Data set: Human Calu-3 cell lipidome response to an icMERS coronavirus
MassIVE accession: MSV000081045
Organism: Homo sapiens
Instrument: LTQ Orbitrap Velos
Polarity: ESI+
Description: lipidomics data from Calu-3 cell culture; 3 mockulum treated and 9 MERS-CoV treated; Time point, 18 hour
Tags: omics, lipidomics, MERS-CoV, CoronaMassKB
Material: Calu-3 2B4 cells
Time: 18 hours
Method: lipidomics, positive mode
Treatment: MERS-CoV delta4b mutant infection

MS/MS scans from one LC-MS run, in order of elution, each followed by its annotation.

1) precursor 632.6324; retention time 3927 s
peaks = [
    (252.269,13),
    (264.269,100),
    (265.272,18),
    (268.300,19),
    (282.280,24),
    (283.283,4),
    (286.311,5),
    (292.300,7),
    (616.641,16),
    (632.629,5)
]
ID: Fragments: 292.300 C20H38N+, 286.311 C18H40NO+, 282.280 C18H36NO+, 268.300 C18H38N+, 264.269 C18H34N+, 252.269 C17H34N+. Fragments are those of a ceramide. Mass fits Cer 18:1;O2/24:0, C42H83NO3, as [M+H-H2O]+. Double-bond positions are not determined.

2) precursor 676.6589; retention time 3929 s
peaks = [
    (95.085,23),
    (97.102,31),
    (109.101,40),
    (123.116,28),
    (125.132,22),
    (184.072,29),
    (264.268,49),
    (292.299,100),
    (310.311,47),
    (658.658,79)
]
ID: Main product ions: 310.311 C20H40NO+, 292.299 C20H38N+, 264.268 C18H34N+, 123.116 C9H15+, 109.101 C8H13+, 97.102 C7H13+. Lipid Cer 44:2;O2 (C44H85NO3, [M+H]+); chains and positions are not fixed. (p = 1.00)

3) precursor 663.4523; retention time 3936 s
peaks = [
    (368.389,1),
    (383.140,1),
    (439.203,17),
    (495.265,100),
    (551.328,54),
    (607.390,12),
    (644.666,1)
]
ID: Main product ions: 551.328 C34H48O4P+, 495.265 C30H40O4P+, 439.203 C26H32O4P+. C42H63O4P, seen as [M+H]+. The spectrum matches Tris(2,4-di-tert-butylphenyl)phosphate, CC(C)(C)c1ccc(OP(=O)(Oc2ccc(C(C)(C)C)cc2C(C)(C)C)Oc2ccc(C(C)(C)C)cc2C(C)(C)C)c(C(C)(C)C)c1 (MSI level 2). Compound class: Organic acids and derivatives > Organic phosphoric acids and derivatives.

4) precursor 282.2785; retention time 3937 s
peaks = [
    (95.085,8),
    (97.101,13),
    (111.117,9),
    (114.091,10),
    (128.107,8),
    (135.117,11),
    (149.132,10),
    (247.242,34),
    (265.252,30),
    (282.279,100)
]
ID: The precursor loses H3N (ammonia) to 265.252. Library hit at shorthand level: FA 18:1 amide | C18H35NO | [M+H]+. Class: fatty acid amide.

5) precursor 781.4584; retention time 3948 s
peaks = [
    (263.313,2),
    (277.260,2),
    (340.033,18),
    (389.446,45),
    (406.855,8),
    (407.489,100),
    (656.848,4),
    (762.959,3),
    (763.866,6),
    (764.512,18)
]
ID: No confident match or formula.
